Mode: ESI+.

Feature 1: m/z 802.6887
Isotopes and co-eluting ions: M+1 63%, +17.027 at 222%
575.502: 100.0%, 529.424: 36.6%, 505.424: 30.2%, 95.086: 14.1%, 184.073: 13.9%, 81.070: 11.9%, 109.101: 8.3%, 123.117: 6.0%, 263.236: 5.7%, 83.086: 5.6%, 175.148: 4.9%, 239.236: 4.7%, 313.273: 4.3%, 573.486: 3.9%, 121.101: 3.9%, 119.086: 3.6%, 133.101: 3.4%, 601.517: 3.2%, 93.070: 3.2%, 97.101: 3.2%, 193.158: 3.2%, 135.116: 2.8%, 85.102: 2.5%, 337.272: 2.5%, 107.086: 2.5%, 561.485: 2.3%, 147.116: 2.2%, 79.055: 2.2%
[M+NH4]+ of TG 47:4, C50H88O6 (rule-based lipid annotation). Retention 15.3 min. Energy setting: 25.
Annotated peaks: m/z 81.070 C6H9+; m/z 83.086 C6H11+; m/z 95.086 C7H11+; m/z 109.101 C8H13+; m/z 123.117 C9H15+; m/z 175.148 C13H19+; m/z 239.236 C16H31O+; m/z 313.273 C19H37O3+; m/z 505.424 C32H57O4+; m/z 529.424 C34H57O4+

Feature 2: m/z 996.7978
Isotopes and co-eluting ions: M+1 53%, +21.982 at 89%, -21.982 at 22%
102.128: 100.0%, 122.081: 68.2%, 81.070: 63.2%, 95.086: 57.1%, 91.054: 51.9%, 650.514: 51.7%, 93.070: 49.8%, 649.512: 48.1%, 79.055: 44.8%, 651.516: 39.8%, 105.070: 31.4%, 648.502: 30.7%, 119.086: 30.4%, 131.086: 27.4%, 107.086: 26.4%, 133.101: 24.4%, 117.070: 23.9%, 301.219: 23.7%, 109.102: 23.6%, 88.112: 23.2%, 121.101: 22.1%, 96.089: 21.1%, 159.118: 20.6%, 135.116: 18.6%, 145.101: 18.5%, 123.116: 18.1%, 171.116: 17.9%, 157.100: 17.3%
The ion is C65H106NO6+. Likely class: Glycerolipids. Estimated probability 0.98. Retention 15.2 min. Energy setting: 25.
Annotated peaks: m/z 79.055 C6H7+; m/z 81.070 C6H9+; m/z 91.054 C7H7+; m/z 93.070 C7H9+; m/z 95.086 C7H11+; m/z 105.070 C8H9+; m/z 107.086 C8H11+; m/z 109.102 C8H13+; m/z 117.070 C9H9+; m/z 119.086 C9H11+; m/z 121.101 C9H13+; m/z 123.116 C9H15+; m/z 131.086 C10H11+; m/z 133.101 C10H13+; m/z 135.116 C10H15+; m/z 145.101 C11H13+; m/z 159.118 C12H15+; m/z 171.116 C13H15+; m/z 648.502 C42H66NO4+; m/z 650.514 C42H68NO4+; m/z 651.516 C46H67O2+

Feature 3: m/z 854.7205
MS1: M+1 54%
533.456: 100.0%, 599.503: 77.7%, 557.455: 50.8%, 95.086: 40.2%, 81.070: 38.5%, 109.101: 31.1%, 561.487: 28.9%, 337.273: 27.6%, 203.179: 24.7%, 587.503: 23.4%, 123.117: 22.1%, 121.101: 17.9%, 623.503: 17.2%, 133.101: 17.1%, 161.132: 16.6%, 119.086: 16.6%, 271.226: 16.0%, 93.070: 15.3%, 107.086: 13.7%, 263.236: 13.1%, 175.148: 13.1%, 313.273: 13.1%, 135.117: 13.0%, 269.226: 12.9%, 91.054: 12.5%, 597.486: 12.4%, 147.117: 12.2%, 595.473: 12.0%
Level 3: TG 51:6 | C54H92O6 | [M+NH4]+. Only the total of carbons and double bonds is known. Retention 15.4 min. Energy setting: 25.
Annotated peaks: m/z 81.070 C6H9+; m/z 91.054 C7H7+; m/z 93.070 C7H9+; m/z 95.086 C7H11+; m/z 107.086 C8H11+; m/z 109.101 C8H13+; m/z 119.086 C9H11+; m/z 121.101 C9H13+; m/z 123.117 C9H15+; m/z 133.101 C10H13+; m/z 135.117 C10H15+; m/z 147.117 C11H15+; m/z 161.132 C12H17+; m/z 175.148 C13H19+; m/z 203.179 C15H23+; m/z 263.236 C18H31O+; m/z 269.226 C20H29+; m/z 313.273 C19H37O3+; m/z 337.273 C21H37O3+; m/z 533.456 C34H61O4+; m/z 557.455 C36H61O4+; m/z 561.487 C36H65O4+; m/z 587.503 C38H67O4+; m/z 595.473 C39H63O4+; m/z 597.486 C39H65O4+; m/z 599.503 C39H67O4+; m/z 623.503 C41H67O4+

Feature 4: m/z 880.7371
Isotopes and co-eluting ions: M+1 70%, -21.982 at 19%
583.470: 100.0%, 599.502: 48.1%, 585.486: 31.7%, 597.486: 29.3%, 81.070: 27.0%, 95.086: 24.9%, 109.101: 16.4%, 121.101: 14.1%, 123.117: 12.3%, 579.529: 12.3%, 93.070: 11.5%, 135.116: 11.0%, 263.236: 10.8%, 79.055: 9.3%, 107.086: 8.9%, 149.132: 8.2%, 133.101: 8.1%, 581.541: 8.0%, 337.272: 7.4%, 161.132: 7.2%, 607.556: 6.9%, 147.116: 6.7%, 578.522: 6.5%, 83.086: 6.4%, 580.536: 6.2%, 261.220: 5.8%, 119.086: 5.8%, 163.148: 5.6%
Lipid: TG 53:7 (C56H94O6, [M+NH4]+). Retention 15.2 min. Energy setting: 25.
Annotated peaks: m/z 79.055 C6H7+; m/z 81.070 C6H9+; m/z 83.086 C6H11+; m/z 93.070 C7H9+; m/z 95.086 C7H11+; m/z 107.086 C8H11+; m/z 109.101 C8H13+; m/z 119.086 C9H11+; m/z 121.101 C9H13+; m/z 123.117 C9H15+; m/z 133.101 C10H13+; m/z 135.116 C10H15+; m/z 147.116 C11H15+; m/z 149.132 C11H17+; m/z 161.132 C12H17+; m/z 163.148 C12H19+; m/z 583.470 C38H63O4+; m/z 585.486 C38H65O4+; m/z 597.486 C39H65O4+; m/z 599.502 C39H67O4+

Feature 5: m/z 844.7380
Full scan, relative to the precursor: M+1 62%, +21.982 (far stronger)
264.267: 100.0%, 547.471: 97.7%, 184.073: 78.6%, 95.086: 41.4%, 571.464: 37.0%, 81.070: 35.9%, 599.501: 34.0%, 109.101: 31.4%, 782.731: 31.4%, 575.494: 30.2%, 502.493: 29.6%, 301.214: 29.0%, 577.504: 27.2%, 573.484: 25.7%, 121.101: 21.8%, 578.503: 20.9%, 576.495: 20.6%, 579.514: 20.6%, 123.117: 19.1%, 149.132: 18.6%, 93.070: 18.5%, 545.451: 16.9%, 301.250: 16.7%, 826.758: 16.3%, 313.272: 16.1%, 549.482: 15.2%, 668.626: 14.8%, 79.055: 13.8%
Level 4: C53H98NO6+. Retention 15.2 min. Energy setting: 25.
Annotated peaks: m/z 79.055 C6H7+; m/z 81.070 C6H9+; m/z 93.070 C7H9+; m/z 95.086 C7H11+; m/z 109.101 C8H13+; m/z 121.101 C9H13+; m/z 123.117 C9H15+; m/z 149.132 C11H17+; m/z 184.073 C9H12O4+•; m/z 547.471 C35H63O4+; m/z 575.494 C36H65NO4+•

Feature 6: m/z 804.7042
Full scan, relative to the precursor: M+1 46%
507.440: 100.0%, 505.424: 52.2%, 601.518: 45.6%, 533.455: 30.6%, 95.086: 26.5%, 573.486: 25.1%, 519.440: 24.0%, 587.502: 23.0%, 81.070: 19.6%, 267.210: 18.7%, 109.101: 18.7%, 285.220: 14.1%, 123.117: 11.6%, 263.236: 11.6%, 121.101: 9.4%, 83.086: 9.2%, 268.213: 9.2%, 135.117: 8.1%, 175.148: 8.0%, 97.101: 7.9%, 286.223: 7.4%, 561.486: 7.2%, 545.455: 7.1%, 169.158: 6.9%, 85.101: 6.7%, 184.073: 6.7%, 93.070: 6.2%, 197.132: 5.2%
triacylglycerol; TG 47:3; C50H90O6; [M+NH4]+. Retention 15.5 min. Energy setting: 25.
Annotated peaks: m/z 81.070 C6H9+; m/z 83.086 C6H11+; m/z 85.101 C6H13+; m/z 93.070 C7H9+; m/z 95.086 C7H11+; m/z 97.101 C7H13+; m/z 109.101 C8H13+; m/z 121.101 C9H13+; m/z 123.117 C9H15+; m/z 135.117 C10H15+; m/z 169.158 C11H21O+; m/z 175.148 C13H19+; m/z 197.132 C15H17+; m/z 263.236 C18H31O+; m/z 267.210 C20H27+; m/z 505.424 C32H57O4+; m/z 507.440 C32H59O4+; m/z 519.440 C33H59O4+; m/z 533.455 C34H61O4+; m/z 545.455 C35H61O4+; m/z 561.486 C36H65O4+; m/z 573.486 C37H65O4+; m/z 587.502 C38H67O4+; m/z 601.518 C39H69O4+

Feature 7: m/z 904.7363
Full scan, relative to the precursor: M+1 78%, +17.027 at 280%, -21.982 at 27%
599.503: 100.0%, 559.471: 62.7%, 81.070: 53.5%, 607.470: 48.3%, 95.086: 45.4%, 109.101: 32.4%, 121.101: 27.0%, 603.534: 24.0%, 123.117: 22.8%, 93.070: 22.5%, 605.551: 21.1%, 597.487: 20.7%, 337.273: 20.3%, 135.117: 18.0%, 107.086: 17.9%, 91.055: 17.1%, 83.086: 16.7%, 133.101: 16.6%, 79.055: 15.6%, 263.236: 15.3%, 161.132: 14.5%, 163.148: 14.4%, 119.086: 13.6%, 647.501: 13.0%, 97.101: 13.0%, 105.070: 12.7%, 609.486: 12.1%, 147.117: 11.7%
Lipid: TG 55:9 (C58H94O6, [M+NH4]+). Retention 15.2 min. Energy setting: 25.
Annotated peaks: m/z 79.055 C6H7+; m/z 81.070 C6H9+; m/z 83.086 C6H11+; m/z 91.055 C7H7+; m/z 93.070 C7H9+; m/z 95.086 C7H11+; m/z 97.101 C7H13+; m/z 105.070 C8H9+; m/z 107.086 C8H11+; m/z 109.101 C8H13+; m/z 119.086 C9H11+; m/z 121.101 C9H13+; m/z 123.117 C9H15+; m/z 133.101 C10H13+; m/z 135.117 C10H15+; m/z 147.117 C11H15+; m/z 161.132 C12H17+; m/z 163.148 C12H19+; m/z 263.236 C18H31O+; m/z 559.471 C36H63O4+; m/z 597.487 C39H65O4+; m/z 599.503 C39H67O4+; m/z 603.534 C39H71O4+; m/z 605.551 C39H73O4+; m/z 607.470 C40H63O4+; m/z 609.486 C40H65O4+; m/z 647.501 C43H67O4+

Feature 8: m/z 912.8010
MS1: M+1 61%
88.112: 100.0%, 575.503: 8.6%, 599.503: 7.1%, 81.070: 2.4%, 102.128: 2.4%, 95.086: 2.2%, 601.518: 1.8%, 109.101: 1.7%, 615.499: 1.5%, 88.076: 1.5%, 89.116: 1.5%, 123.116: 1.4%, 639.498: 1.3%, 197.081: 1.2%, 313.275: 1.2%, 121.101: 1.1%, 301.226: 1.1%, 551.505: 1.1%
Unassigned. Retention 15.4 min. Energy setting: 25.

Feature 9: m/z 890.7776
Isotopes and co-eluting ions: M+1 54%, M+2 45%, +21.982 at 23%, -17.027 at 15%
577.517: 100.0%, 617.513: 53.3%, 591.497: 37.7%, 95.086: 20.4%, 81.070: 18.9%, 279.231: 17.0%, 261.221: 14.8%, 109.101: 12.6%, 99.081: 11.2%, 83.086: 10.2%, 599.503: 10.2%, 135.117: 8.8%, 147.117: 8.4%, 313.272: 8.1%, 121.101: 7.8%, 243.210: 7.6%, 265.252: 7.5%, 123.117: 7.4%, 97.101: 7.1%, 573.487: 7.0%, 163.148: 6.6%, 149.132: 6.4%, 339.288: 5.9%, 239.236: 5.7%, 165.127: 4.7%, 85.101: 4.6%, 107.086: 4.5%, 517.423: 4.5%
Tentative composition C55H104NO7+. Retention 15.4 min. Energy setting: 25.
Annotated peaks: m/z 81.070 C6H9+; m/z 83.086 C6H11+; m/z 85.101 C6H13+; m/z 95.086 C7H11+; m/z 97.101 C7H13+; m/z 99.081 C6H11O+; m/z 107.086 C8H11+; m/z 109.101 C8H13+; m/z 121.101 C9H13+; m/z 123.117 C9H15+; m/z 135.117 C10H15+; m/z 147.117 C11H15+; m/z 149.132 C11H17+; m/z 163.148 C12H19+; m/z 165.127 C11H17O+; m/z 243.210 C18H27+; m/z 261.221 C18H29O+; m/z 279.231 C18H31O2+; m/z 573.487 C37H65O4+; m/z 577.517 C37H69O4+; m/z 591.497 C37H67O5+; m/z 617.513 C39H69O5+

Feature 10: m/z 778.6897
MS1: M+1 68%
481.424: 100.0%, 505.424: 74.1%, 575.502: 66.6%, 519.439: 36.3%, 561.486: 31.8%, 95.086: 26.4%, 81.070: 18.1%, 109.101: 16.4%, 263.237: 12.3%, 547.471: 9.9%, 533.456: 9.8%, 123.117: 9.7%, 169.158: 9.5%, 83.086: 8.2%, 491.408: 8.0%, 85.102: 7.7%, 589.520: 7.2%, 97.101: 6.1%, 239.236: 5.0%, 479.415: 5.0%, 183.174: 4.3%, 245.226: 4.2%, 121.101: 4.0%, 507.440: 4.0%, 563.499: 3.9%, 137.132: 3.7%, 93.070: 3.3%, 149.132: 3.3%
[M+NH4]+ of TG 45:2, C48H88O6 (rule-based lipid annotation). Retention 15.5 min. Energy setting: 25.
Annotated peaks: m/z 81.070 C6H9+; m/z 83.086 C6H11+; m/z 85.102 C6H13+; m/z 95.086 C7H11+; m/z 97.101 C7H13+; m/z 109.101 C8H13+; m/z 121.101 C9H13+; m/z 123.117 C9H15+; m/z 169.158 C11H21O+; m/z 245.226 C18H29+; m/z 263.237 C18H31O+; m/z 481.424 C30H57O4+; m/z 491.408 C31H55O4+; m/z 505.424 C32H57O4+; m/z 519.439 C33H59O4+; m/z 533.456 C34H61O4+; m/z 547.471 C35H63O4+; m/z 561.486 C36H65O4+; m/z 575.502 C37H67O4+; m/z 589.520 C38H69O4+

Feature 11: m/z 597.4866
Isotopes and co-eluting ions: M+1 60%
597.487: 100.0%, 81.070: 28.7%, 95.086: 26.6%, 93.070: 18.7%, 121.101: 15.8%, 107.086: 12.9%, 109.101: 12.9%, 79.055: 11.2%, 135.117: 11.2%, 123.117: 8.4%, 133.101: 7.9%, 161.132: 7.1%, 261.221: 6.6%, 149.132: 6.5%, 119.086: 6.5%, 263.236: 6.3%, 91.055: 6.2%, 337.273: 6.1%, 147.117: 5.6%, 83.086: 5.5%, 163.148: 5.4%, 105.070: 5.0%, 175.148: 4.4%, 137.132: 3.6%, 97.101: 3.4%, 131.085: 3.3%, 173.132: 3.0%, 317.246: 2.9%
The ion is C39H65O4+. Likely class: Glycerolipids. Estimated probability 1.00. Retention 15.5 min. Energy setting: 25.
Annotated peaks: m/z 79.055 C6H7+; m/z 81.070 C6H9+; m/z 83.086 C6H11+; m/z 91.055 C7H7+; m/z 93.070 C7H9+; m/z 95.086 C7H11+; m/z 97.101 C7H13+; m/z 105.070 C8H9+; m/z 107.086 C8H11+; m/z 109.101 C8H13+; m/z 119.086 C9H11+; m/z 121.101 C9H13+; m/z 123.117 C9H15+; m/z 131.085 C10H11+; m/z 133.101 C10H13+; m/z 135.117 C10H15+; m/z 137.132 C10H17+; m/z 147.117 C11H15+; m/z 149.132 C11H17+; m/z 161.132 C12H17+; m/z 163.148 C12H19+; m/z 173.132 C13H17+; m/z 175.148 C13H19+; m/z 261.221 C18H29O+; m/z 263.236 C18H31O+; m/z 337.273 C21H37O3+; m/z 597.487 C39H65O4+ precursor

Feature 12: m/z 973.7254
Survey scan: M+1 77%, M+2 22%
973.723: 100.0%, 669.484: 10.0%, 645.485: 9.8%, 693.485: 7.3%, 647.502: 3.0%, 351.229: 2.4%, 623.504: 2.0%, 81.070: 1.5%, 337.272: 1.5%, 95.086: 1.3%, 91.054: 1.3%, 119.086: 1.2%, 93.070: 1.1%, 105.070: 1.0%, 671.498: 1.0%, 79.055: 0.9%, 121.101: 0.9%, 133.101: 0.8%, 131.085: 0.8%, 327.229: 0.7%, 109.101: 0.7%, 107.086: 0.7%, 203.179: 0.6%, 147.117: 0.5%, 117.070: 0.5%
Likely formula C63H98O6 ([M+Na]+, ion C63H98NaO6+). Likely class: Glycerolipids. Estimated probability 0.94. Retention 15.4 min. Energy setting: 25.
Annotated peaks: m/z 79.055 C6H7+; m/z 81.070 C6H9+; m/z 91.054 C7H7+; m/z 93.070 C7H9+; m/z 95.086 C7H11+; m/z 105.070 C8H9+; m/z 107.086 C8H11+; m/z 109.101 C8H13+; m/z 117.070 C9H9+; m/z 119.086 C9H11+; m/z 121.101 C9H13+; m/z 131.085 C10H11+; m/z 133.101 C10H13+; m/z 147.117 C11H15+; m/z 203.179 C15H23+; m/z 327.229 C20H32NaO2+; m/z 337.272 C19H38NaO3+; m/z 351.229 C22H32NaO2+; m/z 645.485 C41H66NaO4+; m/z 669.484 C43H66NaO4+; m/z 693.485 C45H66NaO4+; m/z 973.723 C63H98NaO6+ precursor

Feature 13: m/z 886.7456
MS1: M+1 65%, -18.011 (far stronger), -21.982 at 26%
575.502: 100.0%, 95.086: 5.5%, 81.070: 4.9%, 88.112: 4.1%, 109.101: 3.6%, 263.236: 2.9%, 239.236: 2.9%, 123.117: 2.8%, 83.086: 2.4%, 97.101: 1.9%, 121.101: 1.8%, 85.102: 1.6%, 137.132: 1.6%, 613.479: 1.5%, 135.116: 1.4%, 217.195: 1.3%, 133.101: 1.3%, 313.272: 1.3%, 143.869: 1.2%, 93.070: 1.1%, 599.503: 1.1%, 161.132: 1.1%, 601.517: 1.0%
The ion is C53H101NNaO7+. This ion alone may not settle the call. Estimated probability 0.90. Retention 15.4 min. Energy setting: 25.
Annotated peaks: m/z 81.070 C6H9+; m/z 88.112 C5H14N+; m/z 95.086 C7H11+

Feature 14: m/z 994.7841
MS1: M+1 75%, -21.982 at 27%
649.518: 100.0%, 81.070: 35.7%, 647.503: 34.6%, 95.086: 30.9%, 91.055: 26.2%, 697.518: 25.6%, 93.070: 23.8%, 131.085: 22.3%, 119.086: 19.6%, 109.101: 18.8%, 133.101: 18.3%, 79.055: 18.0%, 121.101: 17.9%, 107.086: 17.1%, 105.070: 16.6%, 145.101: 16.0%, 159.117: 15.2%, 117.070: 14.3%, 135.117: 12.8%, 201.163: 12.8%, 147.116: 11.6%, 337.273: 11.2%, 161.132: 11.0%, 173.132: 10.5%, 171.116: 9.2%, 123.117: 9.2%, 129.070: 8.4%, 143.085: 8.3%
triacylglycerol; TG 62:13; C65H100O6; [M+NH4]+. Retention 15.3 min. Energy setting: 25.
Annotated peaks: m/z 79.055 C6H7+; m/z 81.070 C6H9+; m/z 91.055 C7H7+; m/z 93.070 C7H9+; m/z 95.086 C7H11+; m/z 105.070 C8H9+; m/z 107.086 C8H11+; m/z 109.101 C8H13+; m/z 117.070 C9H9+; m/z 119.086 C9H11+; m/z 121.101 C9H13+; m/z 123.117 C9H15+; m/z 129.070 C10H9+; m/z 131.085 C10H11+; m/z 133.101 C10H13+; m/z 135.117 C10H15+; m/z 143.085 C11H11+; m/z 145.101 C11H13+; m/z 147.116 C11H15+; m/z 159.117 C12H15+; m/z 161.132 C12H17+; m/z 171.116 C13H15+; m/z 173.132 C13H17+; m/z 201.163 C15H21+; m/z 337.273 C21H37O3+; m/z 647.503 C43H67O4+; m/z 649.518 C43H69O4+; m/z 697.518 C47H69O4+

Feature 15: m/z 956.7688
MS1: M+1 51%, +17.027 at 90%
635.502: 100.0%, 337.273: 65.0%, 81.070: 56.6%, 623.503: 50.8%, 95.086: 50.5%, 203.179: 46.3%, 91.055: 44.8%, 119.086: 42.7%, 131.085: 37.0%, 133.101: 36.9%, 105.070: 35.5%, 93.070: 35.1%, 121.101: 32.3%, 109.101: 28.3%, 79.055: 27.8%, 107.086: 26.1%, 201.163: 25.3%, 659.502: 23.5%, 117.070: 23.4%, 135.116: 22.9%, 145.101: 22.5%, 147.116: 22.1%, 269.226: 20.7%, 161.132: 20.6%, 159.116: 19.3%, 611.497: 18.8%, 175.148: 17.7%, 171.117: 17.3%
The ion is C62H102NO6+. Likely class: Glycerolipids. Estimated probability 0.98. Retention 15.4 min. Energy setting: 25.
Annotated peaks: m/z 79.055 C6H7+; m/z 81.070 C6H9+; m/z 91.055 C7H7+; m/z 93.070 C7H9+; m/z 95.086 C7H11+; m/z 105.070 C8H9+; m/z 107.086 C8H11+; m/z 109.101 C8H13+; m/z 117.070 C9H9+; m/z 119.086 C9H11+; m/z 121.101 C9H13+; m/z 131.085 C10H11+; m/z 133.101 C10H13+; m/z 135.116 C10H15+; m/z 145.101 C11H13+; m/z 147.116 C11H15+; m/z 159.116 C12H15+; m/z 161.132 C12H17+; m/z 171.117 C13H15+; m/z 175.148 C13H19+; m/z 201.163 C15H21+; m/z 203.179 C15H23+; m/z 269.226 C20H29+; m/z 337.273 C21H37O3+; m/z 623.503 C41H67O4+; m/z 635.502 C42H67O4+; m/z 659.502 C44H67O4+

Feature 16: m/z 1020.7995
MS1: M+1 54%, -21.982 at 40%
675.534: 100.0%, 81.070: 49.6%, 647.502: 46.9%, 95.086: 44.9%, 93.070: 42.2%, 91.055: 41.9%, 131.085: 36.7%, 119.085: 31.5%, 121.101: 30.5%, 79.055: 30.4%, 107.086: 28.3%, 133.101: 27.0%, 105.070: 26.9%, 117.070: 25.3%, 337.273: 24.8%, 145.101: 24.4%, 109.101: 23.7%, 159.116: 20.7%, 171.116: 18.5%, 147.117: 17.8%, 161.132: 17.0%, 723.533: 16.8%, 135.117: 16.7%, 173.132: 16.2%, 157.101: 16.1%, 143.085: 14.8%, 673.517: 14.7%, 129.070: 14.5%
Likely formula C67H102O6 ([M+NH4]+, ion C67H106NO6+). Likely class: Glycerolipids. Estimated probability 0.93. Retention 15.5 min. Energy setting: 25.
Annotated peaks: m/z 79.055 C6H7+; m/z 81.070 C6H9+; m/z 91.055 C7H7+; m/z 93.070 C7H9+; m/z 95.086 C7H11+; m/z 105.070 C8H9+; m/z 107.086 C8H11+; m/z 109.101 C8H13+; m/z 117.070 C9H9+; m/z 119.085 C9H11+; m/z 121.101 C9H13+; m/z 129.070 C10H9+; m/z 131.085 C10H11+; m/z 133.101 C10H13+; m/z 135.117 C10H15+; m/z 143.085 C11H11+; m/z 145.101 C11H13+; m/z 147.117 C11H15+; m/z 157.101 C12H13+; m/z 159.116 C12H15+; m/z 161.132 C12H17+; m/z 171.116 C13H15+; m/z 173.132 C13H17+; m/z 337.273 C21H37O3+; m/z 647.502 C43H67O4+; m/z 673.517 C45H69O4+; m/z 675.534 C45H71O4+; m/z 723.533 C49H71O4+

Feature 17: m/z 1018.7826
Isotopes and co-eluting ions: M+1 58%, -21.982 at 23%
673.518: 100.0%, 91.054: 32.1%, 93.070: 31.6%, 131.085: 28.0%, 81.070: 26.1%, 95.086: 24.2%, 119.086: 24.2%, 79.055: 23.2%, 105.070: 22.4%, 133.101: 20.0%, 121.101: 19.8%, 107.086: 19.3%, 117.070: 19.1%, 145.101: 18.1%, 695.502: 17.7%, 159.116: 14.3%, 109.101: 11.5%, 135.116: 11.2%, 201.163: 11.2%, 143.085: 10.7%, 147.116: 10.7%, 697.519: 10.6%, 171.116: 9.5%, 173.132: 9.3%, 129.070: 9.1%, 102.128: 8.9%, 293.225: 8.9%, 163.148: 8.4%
The ion is C67H104NO6+. Likely class: Glycerolipids. Estimated probability 0.98. Retention 15.3 min. Energy setting: 25.
Annotated peaks: m/z 79.055 C6H7+; m/z 81.070 C6H9+; m/z 91.054 C7H7+; m/z 93.070 C7H9+; m/z 95.086 C7H11+; m/z 105.070 C8H9+; m/z 107.086 C8H11+; m/z 109.101 C8H13+; m/z 117.070 C9H9+; m/z 119.086 C9H11+; m/z 121.101 C9H13+; m/z 129.070 C10H9+; m/z 131.085 C10H11+; m/z 133.101 C10H13+; m/z 135.116 C10H15+; m/z 143.085 C11H11+; m/z 145.101 C11H13+; m/z 147.116 C11H15+; m/z 159.116 C12H15+; m/z 163.148 C12H19+; m/z 171.116 C13H15+; m/z 173.132 C13H17+; m/z 673.518 C45H69O4+; m/z 695.502 C47H67O4+; m/z 697.519 C47H69O4+

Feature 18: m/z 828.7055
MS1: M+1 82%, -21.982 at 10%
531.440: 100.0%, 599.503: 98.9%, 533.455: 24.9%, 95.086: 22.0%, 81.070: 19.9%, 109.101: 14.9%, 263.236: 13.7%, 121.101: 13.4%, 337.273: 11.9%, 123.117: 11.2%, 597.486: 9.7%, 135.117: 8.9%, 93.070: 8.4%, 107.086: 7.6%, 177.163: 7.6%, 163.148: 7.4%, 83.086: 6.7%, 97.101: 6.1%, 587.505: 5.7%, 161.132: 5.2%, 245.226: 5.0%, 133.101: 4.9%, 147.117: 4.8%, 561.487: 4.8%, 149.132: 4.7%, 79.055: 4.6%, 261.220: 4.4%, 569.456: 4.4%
triacylglycerol; TG 49:5; C52H90O6; [M+NH4]+. Retention 15.2 min. Energy setting: 25.
Annotated peaks: m/z 79.055 C6H7+; m/z 81.070 C6H9+; m/z 83.086 C6H11+; m/z 93.070 C7H9+; m/z 95.086 C7H11+; m/z 97.101 C7H13+; m/z 107.086 C8H11+; m/z 109.101 C8H13+; m/z 121.101 C9H13+; m/z 123.117 C9H15+; m/z 133.101 C10H13+; m/z 135.117 C10H15+; m/z 147.117 C11H15+; m/z 149.132 C11H17+; m/z 161.132 C12H17+; m/z 163.148 C12H19+; m/z 177.163 C13H21+; m/z 245.226 C18H29+; m/z 263.236 C18H31O+; m/z 337.273 C21H37O3+; m/z 531.440 C34H59O4+; m/z 533.455 C34H61O4+; m/z 561.487 C36H65O4+; m/z 569.456 C37H61O4+; m/z 587.505 C38H67O4+; m/z 597.486 C39H65O4+; m/z 599.503 C39H67O4+

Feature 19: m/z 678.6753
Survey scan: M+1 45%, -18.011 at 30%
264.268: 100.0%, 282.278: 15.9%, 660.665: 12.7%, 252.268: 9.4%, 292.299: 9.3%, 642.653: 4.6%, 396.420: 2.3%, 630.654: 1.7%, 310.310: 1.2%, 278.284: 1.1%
[M+H]+ of Cer 18:1;O2/26:0, C44H87NO3 (rule-based lipid annotation). Retention 15.2 min. Energy setting: 25.
Annotated peaks: m/z 252.268 C17H34N+; m/z 264.268 C18H34N+; m/z 282.278 C18H36NO+; m/z 292.299 C20H38N+; m/z 642.653 C44H84NO+ (2 H2O lost); m/z 660.665 C44H86NO2+ (H2O lost)

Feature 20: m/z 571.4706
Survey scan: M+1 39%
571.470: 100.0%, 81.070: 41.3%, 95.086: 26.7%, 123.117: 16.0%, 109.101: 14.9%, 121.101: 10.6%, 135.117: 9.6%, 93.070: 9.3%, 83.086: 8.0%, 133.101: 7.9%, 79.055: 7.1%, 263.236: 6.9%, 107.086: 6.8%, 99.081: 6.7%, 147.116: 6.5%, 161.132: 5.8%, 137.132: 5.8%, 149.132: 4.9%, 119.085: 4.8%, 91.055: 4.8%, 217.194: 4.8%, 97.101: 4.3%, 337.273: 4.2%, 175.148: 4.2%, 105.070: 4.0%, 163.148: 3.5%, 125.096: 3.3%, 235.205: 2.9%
The ion is C37H63O4+. Likely class: Glycerolipids. Estimated probability 0.93. Retention 15.4 min. Energy setting: 25.
Annotated peaks: m/z 79.055 C6H7+; m/z 81.070 C6H9+; m/z 83.086 C6H11+; m/z 91.055 C7H7+; m/z 93.070 C7H9+; m/z 95.086 C7H11+; m/z 97.101 C7H13+; m/z 99.081 C6H11O+; m/z 105.070 C8H9+; m/z 107.086 C8H11+; m/z 109.101 C8H13+; m/z 119.085 C9H11+; m/z 121.101 C9H13+; m/z 123.117 C9H15+; m/z 125.096 C8H13O+; m/z 133.101 C10H13+; m/z 135.117 C10H15+; m/z 137.132 C10H17+; m/z 147.116 C11H15+; m/z 149.132 C11H17+; m/z 161.132 C12H17+; m/z 163.148 C12H19+; m/z 175.148 C13H19+; m/z 217.194 C16H25+; m/z 235.205 C16H27O+; m/z 263.236 C18H31O+; m/z 337.273 C21H37O3+; m/z 571.470 C37H63O4+ precursor

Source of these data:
Source: Mus musculus
Acquired on: Thermo Q Exactive Plus Orbitrap
Sample: treatment: 24 h fasting, no NAC; method: positive mode, reversed phase C18; genotype: wild type; material: liver; chromatography: Reversed phase; ACQUITY UPLC CSH C18 (100 x 2.1mm,1.7um)
Project: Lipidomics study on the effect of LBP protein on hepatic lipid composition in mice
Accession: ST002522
